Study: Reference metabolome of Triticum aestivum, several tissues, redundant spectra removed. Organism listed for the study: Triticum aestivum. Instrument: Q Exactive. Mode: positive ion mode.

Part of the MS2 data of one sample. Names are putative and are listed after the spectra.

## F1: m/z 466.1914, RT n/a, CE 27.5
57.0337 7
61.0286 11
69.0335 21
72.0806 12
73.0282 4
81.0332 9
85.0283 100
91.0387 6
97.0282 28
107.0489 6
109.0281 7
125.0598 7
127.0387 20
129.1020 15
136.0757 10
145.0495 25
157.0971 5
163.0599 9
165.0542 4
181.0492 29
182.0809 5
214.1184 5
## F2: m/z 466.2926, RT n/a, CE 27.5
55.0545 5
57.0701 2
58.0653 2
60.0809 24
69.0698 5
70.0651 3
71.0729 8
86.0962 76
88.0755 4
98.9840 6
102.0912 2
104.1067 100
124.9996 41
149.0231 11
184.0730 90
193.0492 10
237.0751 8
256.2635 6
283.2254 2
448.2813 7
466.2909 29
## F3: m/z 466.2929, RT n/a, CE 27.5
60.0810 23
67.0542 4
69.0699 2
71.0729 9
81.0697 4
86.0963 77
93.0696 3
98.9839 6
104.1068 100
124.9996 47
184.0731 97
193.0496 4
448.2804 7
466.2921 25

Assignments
F1 (466.1914): Likely formula C19H28O12 ([M+NH4]+, ion C19H32NO12+).
Peak formulas, by exact mass: m/z 57.0337 C3H5O+ | m/z 61.0286 C2H5O2+ | m/z 69.0335 C4H5O+ | m/z 73.0282 C3H5O2+ | m/z 81.0332 C5H5O+ | m/z 85.0283 C4H5O2+ | m/z 91.0387 C3H7O3+ | m/z 97.0282 C5H5O2+ | m/z 107.0489 C7H7O+ | m/z 109.0281 C6H5O2+ | m/z 125.0598 C7H9O2+ | m/z 127.0387 C6H7O3+ | m/z 145.0495 C6H9O4+ | m/z 163.0599 C6H11O5+ | m/z 165.0542 C9H9O3+ | m/z 181.0492 C9H9O4+ | m/z 182.0809 C9H12NO3+
Possible structures for C19H28O12 [M+NH4]+ (probability): COc1ccc(OC2OC(CO)C(OC3OC(CO)C(O)C(O)C3O)C(O)C2O)cc1: 19% | COc1ccccc1OC1OC(COC2OC(CO)C(O)C(O)C2O)C(O)C(O)C1O: 6% | none of these: 75%
F2 (466.2926): [M+H]+ of LPC 14:1, C22H44NO7P (rule-based lipid annotation). Double-bond position and branching are not determined.
Peak formulas, by exact mass: m/z 55.0545 C4H7+ | m/z 60.0809 C3H10N+ | m/z 69.0698 C5H9+ | m/z 86.0962 C5H12N+ | m/z 98.9840 H4O4P+ | m/z 104.1067 C5H14NO+ | m/z 124.9996 C2H6O4P+ | m/z 149.0231 C8H5O3+ | m/z 184.0730 C5H15NO4P+ | m/z 193.0492 C10H9O4+ | m/z 256.2635 C16H34NO+ | m/z 448.2813 C22H43NO6P+ (loss of H2O) | m/z 466.2909 C22H45NO7P+ (precursor)
F3 (466.2929): LPC 14:1, C22H44NO7P, [M+H]+; lysophosphatidylcholine by its class-specific fragments.
Peak formulas, by exact mass: m/z 60.0810 C3H10N+ | m/z 67.0542 C5H7+ | m/z 86.0963 C5H12N+ | m/z 98.9839 H4O4P+ | m/z 104.1068 C5H14NO+ | m/z 124.9996 C2H6O4P+ | m/z 184.0731 C5H15NO4P+ | m/z 193.0496 C10H9O4+ | m/z 448.2804 C22H43NO6P+ (loss of H2O) | m/z 466.2921 C22H45NO7P+ (precursor)
